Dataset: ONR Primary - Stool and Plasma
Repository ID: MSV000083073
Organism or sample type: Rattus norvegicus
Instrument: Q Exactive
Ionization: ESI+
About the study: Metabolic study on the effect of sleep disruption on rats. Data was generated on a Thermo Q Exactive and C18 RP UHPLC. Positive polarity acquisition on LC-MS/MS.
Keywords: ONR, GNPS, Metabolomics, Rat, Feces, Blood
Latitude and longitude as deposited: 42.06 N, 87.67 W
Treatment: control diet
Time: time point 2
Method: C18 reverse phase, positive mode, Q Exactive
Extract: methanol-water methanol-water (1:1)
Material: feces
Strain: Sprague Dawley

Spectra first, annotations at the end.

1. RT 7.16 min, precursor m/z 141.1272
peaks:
  57.0707: 1.000  # C4H9+ (C5H8O lost)
  67.0550: 0.105  # C5H7+ (C4H10O lost)
  71.0862: 0.571  # C5H11+ (C4H6O lost)
  74.0971: 0.164
  75.1004: 0.078
  81.0705: 0.310  # C6H9+ (C3H8O lost)
  95.0861: 0.134  # C7H11+ (C2H6O lost)
  113.9643: 0.114
  118.9676: 0.361
  131.9743: 0.074
2. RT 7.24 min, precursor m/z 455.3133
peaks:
  91.9074: 0.013
  123.0415: 0.021  # C5H8NaO2+
  275.0406: 0.014
  318.6586: 0.013
  355.2610: 0.192  # C22H36NaO2+ (C5H8O2 lost)
  356.2600: 0.018
  414.9233: 0.014
  437.3018: 0.023
  455.3130: 1.000  # C27H44NaO4+ precursor
3. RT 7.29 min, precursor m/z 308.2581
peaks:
  78.0302: 0.021
  82.0659: 0.042  # C5H8N+
  94.0659: 0.034  # C6H8N+
  152.1434: 0.125  # C10H18N+ (C9H16O2 lost)
  181.0031: 0.024
  206.1230: 0.023
  220.1703: 0.029  # C14H22NO+ (C5H12O lost)
  238.1799: 0.041  # C14H24NO2+ (C5H10 lost)
  290.2483: 0.060  # C19H32NO+ (H2O lost)
  308.2584: 1.000  # C19H34NO2+ precursor
4. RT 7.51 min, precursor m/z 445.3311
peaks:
  91.0582: 0.149
  95.0861: 0.160  # C7H11+
  151.0755: 0.960  # C9H11O2+
  167.0560: 0.145
  177.0912: 0.996  # C11H13O2+
  185.0965: 0.151  # C13H13O+
  189.0916: 0.190  # C12H13O2+
  191.1068: 1.000  # C12H15O2+
  205.1223: 0.821  # C13H17O2+
  427.3220: 0.130  # C28H43O3+ (H2O lost)

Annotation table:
1 (141.1272): Composition C9H17O+; not identified further. May be an in-source fragment.
2 (455.3133): Ion C27H44NaO4+, likely [M+Na]+ of C27H44O4; structure open.
3 (308.2581): Composition C19H34NO2+; not identified further.
4 (445.3311): Composition C28H45O4+; not identified further.
